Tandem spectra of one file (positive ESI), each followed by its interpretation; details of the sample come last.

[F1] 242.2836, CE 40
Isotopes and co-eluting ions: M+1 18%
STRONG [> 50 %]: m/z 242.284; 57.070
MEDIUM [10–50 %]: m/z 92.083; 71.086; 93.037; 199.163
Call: Ion formula C16H36N+; adduct and structure open. Likely class: Organonitrogen compounds. Confidence 1.00. RT = 13.2 min.
Annotated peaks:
  57.070 C4H9+ (loss of C12H27N)
  71.086 C5H11+ (loss of C11H25N)
  242.284 precursor

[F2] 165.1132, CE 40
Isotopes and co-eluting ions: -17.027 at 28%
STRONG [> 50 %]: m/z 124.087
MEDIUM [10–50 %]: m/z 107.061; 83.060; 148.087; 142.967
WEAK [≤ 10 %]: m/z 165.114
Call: Ion formula C8H13N4+; adduct and structure open. Confidence 1.00. RT = 13.4 min.
Annotated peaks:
  83.060 C4H7N2+ (loss of C4H6N2)
  107.061 C6H7N2+ (loss of C2H6N2)
  124.087 C6H10N3+ (loss of C2H3N)
  148.087 C8H10N3+ (loss of NH3)
  165.114 precursor

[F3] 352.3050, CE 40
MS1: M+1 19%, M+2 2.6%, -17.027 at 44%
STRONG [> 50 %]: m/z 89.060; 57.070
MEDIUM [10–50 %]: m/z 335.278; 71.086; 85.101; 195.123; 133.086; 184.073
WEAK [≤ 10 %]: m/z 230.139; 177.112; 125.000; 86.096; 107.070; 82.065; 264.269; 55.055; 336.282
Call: Likely formula C18H38O5 ([M+NH4]+, ion C18H42NO5+). Likely class: Organooxygen compounds. Confidence 0.96. RT = 13.5 min.
Annotated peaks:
  57.070 C4H9+
  71.086 C5H11+
  85.101 C6H13+
  107.070 C4H11O3+
  195.123 C8H19O5+ (loss of C10H23N)
  335.278 C18H39O5+ (loss of NH3)
Chance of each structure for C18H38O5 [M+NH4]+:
  2-[2-[2-(2-decoxyethoxy)ethoxy]ethoxy]ethanol, CCCCCCCCCCOCCOCCOCCOCCO: 0.49
  2-[2-[2-[2-(8-methylnonoxy)ethoxy]ethoxy]ethoxy]ethanol, CC(C)CCCCCCCOCCOCCOCCOCCO: 0.06
  2-[2-[2-[2-(4-methylnonoxy)ethoxy]ethoxy]ethoxy]ethanol, CCCCCC(C)CCCOCCOCCOCCOCCO: 0.05
  2-[2-[2-[2-(3-methylnonoxy)ethoxy]ethoxy]ethoxy]ethanol, CCCCCCC(C)CCOCCOCCOCCOCCO: 0.05
  2-[2-[2-[2-(5-methylnonoxy)ethoxy]ethoxy]ethoxy]ethanol, CCCCC(C)CCCCOCCOCCOCCOCCO: 0.03
  something else: 0.32

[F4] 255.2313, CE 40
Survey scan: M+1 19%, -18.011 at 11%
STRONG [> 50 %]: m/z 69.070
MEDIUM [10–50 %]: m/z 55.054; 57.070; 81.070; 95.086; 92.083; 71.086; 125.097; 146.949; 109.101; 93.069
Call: Ion formula C16H31O2+; adduct and structure open. Likely class: Fatty Acyls. Confidence 1.00. RT = 13.3 min.
Annotated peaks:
  55.054 C4H7+
  57.070 C4H9+ (loss of C12H22O2)
  69.070 C5H9+ (loss of C11H22O2)
  71.086 C5H11+ (loss of C11H20O2)
  81.070 C6H9+ (loss of C10H22O2)
  93.069 C7H9+ (loss of C9H22O2)
  95.086 C7H11+ (loss of C9H20O2)
  109.101 C8H13+ (loss of C8H18O2)
  125.097 C8H13O+ (loss of C8H18O)
Chance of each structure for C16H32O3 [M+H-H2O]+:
  2-hydroxyethyl tetradecanoate, CCCCCCCCCCCCCC(=O)OCCO: 0.26
  something else: 0.74

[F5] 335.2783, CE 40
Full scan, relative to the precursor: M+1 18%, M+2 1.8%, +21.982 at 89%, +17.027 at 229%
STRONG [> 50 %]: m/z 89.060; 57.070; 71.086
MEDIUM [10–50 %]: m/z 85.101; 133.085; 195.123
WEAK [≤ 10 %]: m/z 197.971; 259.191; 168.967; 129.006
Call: Ion formula C18H39O5+; adduct and structure open. Likely class: Organooxygen compounds. Confidence 1.00. RT = 13.5 min.
Annotated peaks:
  57.070 C4H9+
  71.086 C5H11+
  85.101 C6H13+
  195.123 C8H19O5+ (loss of C10H20)

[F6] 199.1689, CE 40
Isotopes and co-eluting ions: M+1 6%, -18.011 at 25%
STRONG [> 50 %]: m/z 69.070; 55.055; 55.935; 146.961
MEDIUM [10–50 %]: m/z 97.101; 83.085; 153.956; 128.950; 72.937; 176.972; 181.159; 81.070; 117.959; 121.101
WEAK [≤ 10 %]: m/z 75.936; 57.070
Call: Ion formula C12H23O2+; adduct and structure open. Confidence 0.99. RT = 13.6 min.
Annotated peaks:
  55.055 C4H7+ (loss of C8H16O2)
  57.070 C4H9+ (loss of C8H14O2)
  69.070 C5H9+ (loss of C7H14O2)
  81.070 C6H9+ (loss of C6H14O2)
  83.085 C6H11+ (loss of C6H12O2)
  97.101 C7H13+ (loss of C5H10O2)
  121.101 C9H13+ (loss of C3H10O2)
  181.159 C12H21O+ (loss of H2O)
Chance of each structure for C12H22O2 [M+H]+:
  Citronellyl acetate, CC(=O)OCCC(C)CCC=C(C)C: 0.21
  3Z-Decenyl acetate, CCCCCCC=CCCOC(C)=O: 0.12
  Citronellyloxyacetaldehyde, CC(C)=CCCC(C)CCOCC=O: 0.03
  something else: 0.64

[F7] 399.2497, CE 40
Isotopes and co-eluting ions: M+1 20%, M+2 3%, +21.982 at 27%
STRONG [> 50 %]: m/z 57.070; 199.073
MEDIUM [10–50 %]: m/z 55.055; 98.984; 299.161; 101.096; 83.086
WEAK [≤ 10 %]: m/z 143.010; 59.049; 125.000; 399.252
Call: [M+H]+ of C18H39O7P: Tri(butoxyethyl)phosphate, CCCCOCCOP(=O)(OCCOCCCC)OCCOCCCC. Likely class: Organic phosphoric acids and derivatives. Confidence 0.97. RT = 13.6 min.
Annotated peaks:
  55.055 C4H7+
  57.070 C4H9+
  59.049 C3H7O+
  83.086 C6H11+
  98.984 H4O4P+
  101.096 C6H13O+
  125.000 C2H6O4P+
  143.010 C2H8O5P+
  199.073 C6H16O5P+
  299.161 C12H28O6P+ (loss of C6H12O)
  399.252 precursor
Chance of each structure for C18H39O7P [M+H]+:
  Tri(butoxyethyl)phosphate, CCCCOCCOP(=O)(OCCOCCCC)OCCOCCCC: 0.97
  something else: 0.03

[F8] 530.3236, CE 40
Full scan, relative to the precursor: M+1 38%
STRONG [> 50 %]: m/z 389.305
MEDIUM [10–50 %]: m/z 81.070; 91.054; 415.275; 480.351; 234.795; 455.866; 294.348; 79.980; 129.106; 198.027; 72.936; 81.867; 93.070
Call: LPE 22:4, C27H48NO7P, [M+H]+; lysophosphatidylethanolamine by its class-specific fragments. The chain is known only by its carbons and double bonds. RT = 13.7 min.
Annotated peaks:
  81.070 C6H9+
  91.054 C7H7+
  93.070 C7H9+
  389.305 C25H41O3+ (loss of C2H8NO4P)

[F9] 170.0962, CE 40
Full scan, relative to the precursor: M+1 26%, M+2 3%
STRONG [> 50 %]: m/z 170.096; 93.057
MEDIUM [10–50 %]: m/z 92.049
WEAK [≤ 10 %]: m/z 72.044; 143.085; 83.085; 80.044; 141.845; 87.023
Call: Ion formula C12H12N+; adduct and structure open. Likely class: Benzene and substituted derivatives. Confidence 1.00. RT = 13.7 min.
Annotated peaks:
  92.049 C6H6N+ (loss of C6H6)
  93.057 C6H7N+•
  143.085 C11H11+ (loss of HCN)
  170.096 precursor

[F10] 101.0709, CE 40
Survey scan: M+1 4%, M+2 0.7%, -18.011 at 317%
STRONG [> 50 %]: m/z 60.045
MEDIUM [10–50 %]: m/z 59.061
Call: Ion formula C4H9N2O+; adduct and structure open. Confidence 1.00. RT = 14.1 min.
Annotated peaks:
  59.061 C2H7N2+ (loss of C2H2O)
  60.045 C2H6NO+ (loss of C2H3N)

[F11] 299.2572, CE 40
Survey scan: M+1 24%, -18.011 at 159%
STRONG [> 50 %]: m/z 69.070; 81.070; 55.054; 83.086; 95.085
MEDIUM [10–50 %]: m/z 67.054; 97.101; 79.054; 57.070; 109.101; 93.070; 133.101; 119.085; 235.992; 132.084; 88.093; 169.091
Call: Ion formula C18H35O3+; adduct and structure open. Confidence 1.00. RT = 13.7 min.
Annotated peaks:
  55.054 C4H7+
  57.070 C4H9+
  67.054 C5H7+
  69.070 C5H9+
  79.054 C6H7+
  81.070 C6H9+
  83.086 C6H11+
  93.070 C7H9+
  95.085 C7H11+
  97.101 C7H13+
  109.101 C8H13+ (loss of C10H22O3)
  119.085 C9H11+ (loss of C9H24O3)
  133.101 C10H13+ (loss of C8H22O3)

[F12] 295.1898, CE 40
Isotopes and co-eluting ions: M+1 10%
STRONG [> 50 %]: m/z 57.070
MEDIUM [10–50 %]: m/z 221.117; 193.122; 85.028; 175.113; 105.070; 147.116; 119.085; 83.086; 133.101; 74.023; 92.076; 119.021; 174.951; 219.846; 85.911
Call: Ion formula C17H27O4+; adduct and structure open. Confidence 0.92. RT = 13.2 min.
Annotated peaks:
  57.070 C4H9+
  83.086 C6H11+
  85.028 C4H5O2+
  105.070 C8H9+ (loss of C9H18O4)
  119.085 C9H11+ (loss of C8H16O4)
  133.101 C10H13+ (loss of C7H14O4)
  147.116 C11H15+ (loss of C6H12O4)
  193.122 C12H17O2+ (loss of C5H10O2)
  221.117 C13H17O3+ (loss of C4H10O)

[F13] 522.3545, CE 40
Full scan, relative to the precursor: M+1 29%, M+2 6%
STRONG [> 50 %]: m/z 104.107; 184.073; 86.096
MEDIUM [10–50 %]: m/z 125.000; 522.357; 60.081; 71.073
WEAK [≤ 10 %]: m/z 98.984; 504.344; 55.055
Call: Fragments are those of a lysophosphatidylcholine. Mass fits LPC 18:1, C26H52NO7P, as [M+H]+. RT = 13.8 min.
Annotated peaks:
  60.081 C3H10N+
  86.096 C5H12N+
  98.984 H4O4P+
  104.107 C5H14NO+
  125.000 C2H6O4P+
  184.073 C5H15NO4P+
  504.344 C26H51NO6P+ (loss of H2O)
  522.357 precursor

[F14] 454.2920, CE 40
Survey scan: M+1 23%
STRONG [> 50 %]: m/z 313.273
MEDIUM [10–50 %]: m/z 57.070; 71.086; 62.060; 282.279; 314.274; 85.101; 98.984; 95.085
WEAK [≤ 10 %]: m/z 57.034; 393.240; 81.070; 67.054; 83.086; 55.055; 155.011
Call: Lipid: LPE 16:0 (C21H44NO7P, [M+H]+). Branching and the place of the chain on the backbone are not determined. RT = 13.5 min.
Annotated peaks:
  55.055 C4H7+
  57.034 C3H5O+
  57.070 C4H9+
  62.060 C2H8NO+
  67.054 C5H7+
  71.086 C5H11+
  81.070 C6H9+
  83.086 C6H11+
  85.101 C6H13+
  95.085 C7H11+
  98.984 H4O4P+
  282.279 C18H36NO+ (loss of C3H9O6P)
  313.273 C19H37O3+ (loss of C2H8NO4P)
  393.240 C19H38O6P+ (loss of C2H7NO)

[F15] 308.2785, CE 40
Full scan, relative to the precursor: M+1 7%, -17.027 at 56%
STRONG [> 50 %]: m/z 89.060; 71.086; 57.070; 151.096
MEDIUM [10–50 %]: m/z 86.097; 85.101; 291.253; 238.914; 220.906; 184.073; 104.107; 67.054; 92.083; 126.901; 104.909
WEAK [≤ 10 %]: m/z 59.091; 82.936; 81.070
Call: Ion formula C16H38NO4+; adduct and structure open. This ion alone may not settle the call. Confidence 0.94. RT = 13.2 min.
Annotated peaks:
  57.070 C4H9+
  67.054 C5H7+
  71.086 C5H11+
  81.070 C6H9+
  85.101 C6H13+
  151.096 C6H15O4+ (loss of C10H23N)
  291.253 C16H35O4+ (loss of NH3)

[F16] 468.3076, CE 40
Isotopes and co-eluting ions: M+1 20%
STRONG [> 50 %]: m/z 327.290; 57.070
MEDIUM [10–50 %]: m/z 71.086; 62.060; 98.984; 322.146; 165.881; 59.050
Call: Fragments are those of a lysophosphatidylethanolamine. Mass fits LPE 17:0, C22H46NO7P, as [M+H]+. RT = 14.0 min.
Annotated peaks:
  57.070 C4H9+
  59.050 C3H7O+
  62.060 C2H8NO+
  71.086 C5H11+
  98.984 H4O4P+
  327.290 C20H39O3+ (loss of C2H8NO4P)

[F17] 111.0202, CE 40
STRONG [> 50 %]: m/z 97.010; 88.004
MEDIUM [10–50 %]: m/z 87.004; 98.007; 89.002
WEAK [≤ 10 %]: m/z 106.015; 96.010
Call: Unknown. RT = 13.9 min

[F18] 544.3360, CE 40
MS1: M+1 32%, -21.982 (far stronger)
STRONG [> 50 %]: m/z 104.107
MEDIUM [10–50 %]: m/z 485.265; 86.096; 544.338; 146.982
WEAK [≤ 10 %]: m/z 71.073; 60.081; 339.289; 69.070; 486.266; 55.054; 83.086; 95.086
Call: LPC 18:1, C26H52NO7P, [M+Na]+ (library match). Class: lysophosphatidylcholine. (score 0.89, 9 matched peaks). RT = 13.8 min.
Annotated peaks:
  83.086 C6H11+
  86.096 C5H12N+
  95.086 C7H11+
  104.107 C5H14NO+
  146.982 C2H5NaO4P+
  339.289 C21H39O3+
  544.338 precursor

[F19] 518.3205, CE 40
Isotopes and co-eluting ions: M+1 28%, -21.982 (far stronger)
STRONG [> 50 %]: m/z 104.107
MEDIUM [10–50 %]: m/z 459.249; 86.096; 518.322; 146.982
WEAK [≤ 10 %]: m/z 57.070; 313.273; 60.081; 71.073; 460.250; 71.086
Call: C24H50NO7P, seen as [M+Na]+: LPC 16:0. Compound class: lysophosphatidylcholine. RT = 13.5 min.
Annotated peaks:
  57.070 C4H9+
  60.081 C3H10N+
  71.086 C5H11+
  86.096 C5H12N+
  104.107 C5H14NO+
  146.982 C2H5NaO4P+
  313.273 C19H37O3+
  459.249 C21H41NaO7P+ (loss of C3H9N)
  518.322 precursor

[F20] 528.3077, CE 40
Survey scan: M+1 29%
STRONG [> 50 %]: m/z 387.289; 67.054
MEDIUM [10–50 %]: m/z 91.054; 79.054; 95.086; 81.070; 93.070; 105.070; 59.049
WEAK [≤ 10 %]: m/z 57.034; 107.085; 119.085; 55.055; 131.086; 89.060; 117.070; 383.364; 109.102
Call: Level 3: LPE 22:5 | C27H46NO7P | [M+H]+. RT = 13.1 min.
Annotated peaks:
  55.055 C4H7+
  57.034 C3H5O+
  59.049 C3H7O+
  67.054 C5H7+
  79.054 C6H7+
  81.070 C6H9+
  91.054 C7H7+
  93.070 C7H9+
  95.086 C7H11+
  105.070 C8H9+
  107.085 C8H11+
  109.102 C8H13+
  117.070 C9H9+
  119.085 C9H11+
  131.086 C10H11+
  387.289 C25H39O3+ (loss of C2H8NO4P)

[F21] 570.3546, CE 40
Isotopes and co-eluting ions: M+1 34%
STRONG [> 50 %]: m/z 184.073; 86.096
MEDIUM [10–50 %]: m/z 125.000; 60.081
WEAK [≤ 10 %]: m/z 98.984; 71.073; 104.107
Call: Fragments are those of a lysophosphatidylcholine. Mass fits LPC 22:5, C30H52NO7P, as [M+H]+. RT = 13.2 min.
Annotated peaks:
  60.081 C3H10N+
  86.096 C5H12N+
  98.984 H4O4P+
  104.107 C5H14NO+
  125.000 C2H6O4P+
  184.073 C5H15NO4P+

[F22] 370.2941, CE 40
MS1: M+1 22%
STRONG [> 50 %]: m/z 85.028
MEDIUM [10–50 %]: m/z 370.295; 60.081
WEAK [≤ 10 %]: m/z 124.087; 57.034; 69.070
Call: Lipid: CAR 14:1 (C21H39NO4, [M+H]+). RT = 13.4 min.
Annotated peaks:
  60.081 C3H10N+
  85.028 C4H5O2+
  370.295 precursor

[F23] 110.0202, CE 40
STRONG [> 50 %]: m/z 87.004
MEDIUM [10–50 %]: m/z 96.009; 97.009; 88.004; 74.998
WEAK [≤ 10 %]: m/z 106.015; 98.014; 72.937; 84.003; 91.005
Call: Unknown. RT = 13.7 min

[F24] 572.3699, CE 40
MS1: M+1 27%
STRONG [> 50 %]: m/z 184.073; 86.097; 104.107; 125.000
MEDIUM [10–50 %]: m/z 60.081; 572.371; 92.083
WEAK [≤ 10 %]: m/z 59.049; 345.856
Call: LPC 22:4, C30H54NO7P, [M+H]+; lysophosphatidylcholine by its class-specific fragments. RT = 13.8 min.
Annotated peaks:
  59.049 C3H7O+
  60.081 C3H10N+
  86.097 C5H12N+
  104.107 C5H14NO+
  125.000 C2H6O4P+
  184.073 C5H15NO4P+
  572.371 precursor

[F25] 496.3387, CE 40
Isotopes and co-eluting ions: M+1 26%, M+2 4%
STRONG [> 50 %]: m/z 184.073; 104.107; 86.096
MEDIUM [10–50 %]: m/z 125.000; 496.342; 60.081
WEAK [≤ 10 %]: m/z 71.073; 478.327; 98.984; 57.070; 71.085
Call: lysophosphatidylcholine; LPC 16:0; C24H50NO7P; [M+H]+. Branching and the place of the chain on the backbone are not determined. RT = 13.6 min.
Annotated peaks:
  57.070 C4H9+
  60.081 C3H10N+
  86.096 C5H12N+
  98.984 H4O4P+
  104.107 C5H14NO+
  125.000 C2H6O4P+
  184.073 C5H15NO4P+
  496.342 precursor

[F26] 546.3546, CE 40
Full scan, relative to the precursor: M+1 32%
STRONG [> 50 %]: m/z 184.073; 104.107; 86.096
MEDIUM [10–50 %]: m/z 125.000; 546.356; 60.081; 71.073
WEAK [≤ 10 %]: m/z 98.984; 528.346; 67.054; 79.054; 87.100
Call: [M+H]+ of LPC 20:3, C28H52NO7P (rule-based lipid annotation). RT = 13.5 min.
Annotated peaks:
  60.081 C3H10N+
  67.054 C5H7+
  86.096 C5H12N+
  98.984 H4O4P+
  104.107 C5H14NO+
  125.000 C2H6O4P+
  184.073 C5H15NO4P+
  528.346 C28H51NO6P+ (loss of H2O)
  546.356 precursor

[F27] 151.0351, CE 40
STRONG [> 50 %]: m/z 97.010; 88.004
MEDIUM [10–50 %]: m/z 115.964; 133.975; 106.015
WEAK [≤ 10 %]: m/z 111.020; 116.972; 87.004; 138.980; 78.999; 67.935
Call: Unassigned. RT = 13.1 min

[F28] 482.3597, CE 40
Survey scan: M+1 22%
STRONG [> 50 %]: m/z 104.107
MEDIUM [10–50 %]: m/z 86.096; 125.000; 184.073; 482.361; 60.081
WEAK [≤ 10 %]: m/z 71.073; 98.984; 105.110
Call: Lipid LPC O-16:0 (C24H52NO6P, [M+H]+), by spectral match. The spectrum gives chain length, not branching or attachment site. Belongs to ether lysophosphatidylcholine. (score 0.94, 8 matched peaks). RT = 13.8 min.
Annotated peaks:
  60.081 C3H10N+
  86.096 C5H12N+
  104.107 C5H14NO+
  125.000 C2H6O4P+
  184.073 C5H15NO4P+
  482.361 precursor

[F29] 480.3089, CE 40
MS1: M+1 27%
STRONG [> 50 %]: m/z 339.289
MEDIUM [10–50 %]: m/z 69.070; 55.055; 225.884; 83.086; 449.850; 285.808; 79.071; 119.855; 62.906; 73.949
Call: Fragments are those of a lysophosphatidylethanolamine. Mass fits LPE 18:1, C23H46NO7P, as [M+H]+. RT = 13.6 min.
Annotated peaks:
  55.055 C4H7+
  69.070 C5H9+
  83.086 C6H11+
  339.289 C21H39O3+ (loss of C2H8NO4P)

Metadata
Species: Canis lupus familiaris
MS platform: Thermo Q Exactive Orbitrap
Material: serum
This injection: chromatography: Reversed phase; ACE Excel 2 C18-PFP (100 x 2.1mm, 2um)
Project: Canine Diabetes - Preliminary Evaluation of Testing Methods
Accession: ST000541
